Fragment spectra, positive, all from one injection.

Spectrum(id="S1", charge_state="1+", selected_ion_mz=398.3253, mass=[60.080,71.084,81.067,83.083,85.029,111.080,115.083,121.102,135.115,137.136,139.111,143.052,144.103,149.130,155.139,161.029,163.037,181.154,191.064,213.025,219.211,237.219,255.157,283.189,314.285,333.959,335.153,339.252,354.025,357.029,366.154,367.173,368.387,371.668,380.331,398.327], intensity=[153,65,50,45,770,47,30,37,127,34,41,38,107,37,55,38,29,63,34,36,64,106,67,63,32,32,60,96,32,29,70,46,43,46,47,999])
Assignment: CAR 16:1, C23H43NO4, [M+H]+; acylcarnitine by its class-specific fragments. Retention time: 932 s.
Assigned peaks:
- 398.327: C23H44NO4+ precursor
- 339.252: C20H35O4+ loss of C3H9N
- 283.189: C16H27O4+
- 255.157: C14H23O4+
- 237.219: C16H29O+
- 219.211: C16H27+
- 139.111: C9H15O+
- 111.080: C7H11O+
- 71.084: C5H11+
- 60.080: C3H10N+

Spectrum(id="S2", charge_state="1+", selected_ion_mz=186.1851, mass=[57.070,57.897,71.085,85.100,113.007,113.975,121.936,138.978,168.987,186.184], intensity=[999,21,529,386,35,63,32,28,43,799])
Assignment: The ion is C11H24NO+. Retention time: 931 s.
Assigned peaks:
- 186.184: C11H24NO+ precursor
- 85.100: C6H13+
- 71.085: C5H11+
- 57.070: C4H9+

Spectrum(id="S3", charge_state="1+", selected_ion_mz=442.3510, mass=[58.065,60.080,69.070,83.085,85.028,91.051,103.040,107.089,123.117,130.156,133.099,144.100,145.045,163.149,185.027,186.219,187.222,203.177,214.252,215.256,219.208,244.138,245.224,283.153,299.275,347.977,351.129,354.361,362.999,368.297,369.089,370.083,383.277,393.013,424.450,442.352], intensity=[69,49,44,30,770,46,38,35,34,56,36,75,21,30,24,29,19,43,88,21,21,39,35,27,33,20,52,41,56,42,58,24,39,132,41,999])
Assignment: CAR 18:1;O, C25H47NO5, [M+H]+; acylcarnitine by its class-specific fragments. Retention time: 944 s.
Assigned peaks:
- 442.352: C25H48NO5+ precursor
- 383.277: C22H39O5+ loss of C3H9N
- 214.252: C14H32N+
- 203.177: C15H23+
- 144.100: C7H14NO2+
- 123.117: C9H15+
- 85.028: C4H5O2+
- 69.070: C5H9+
- 60.080: C3H10N+
- 58.065: C3H8N+

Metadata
Species: Mus musculus
MS platform: 6545 Q-TOF LC/MS
Preparation in this study: BALF extracted with chloroform-methanol-water (1:3:1); LC-MS/MS on Agilent 6545 Q-TOF, Poroshell 120 SB-C18 column (2.1 x 100 mm, 2.7 um), positive electrospray.
Study design: Bronchoalveolar lavage fluid from mice with or without induced acute respiratory distress syndrome was analysed by untargeted metabolomics. ARDS mice were treated with engineered extracellular vesicles carrying IL-10 or IL-4, and compared with sham-treated and LPS-only mice and with healthy controls.
Treatment: IL-4 engineered extracellular vesicles
Latitude and longitude as deposited: 40.00 N, 83.02 W
Health: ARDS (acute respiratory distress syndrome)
Material: bronchoalveolar lavage fluid
Extract: chloroform-methanol-water (1:3:1)
Study: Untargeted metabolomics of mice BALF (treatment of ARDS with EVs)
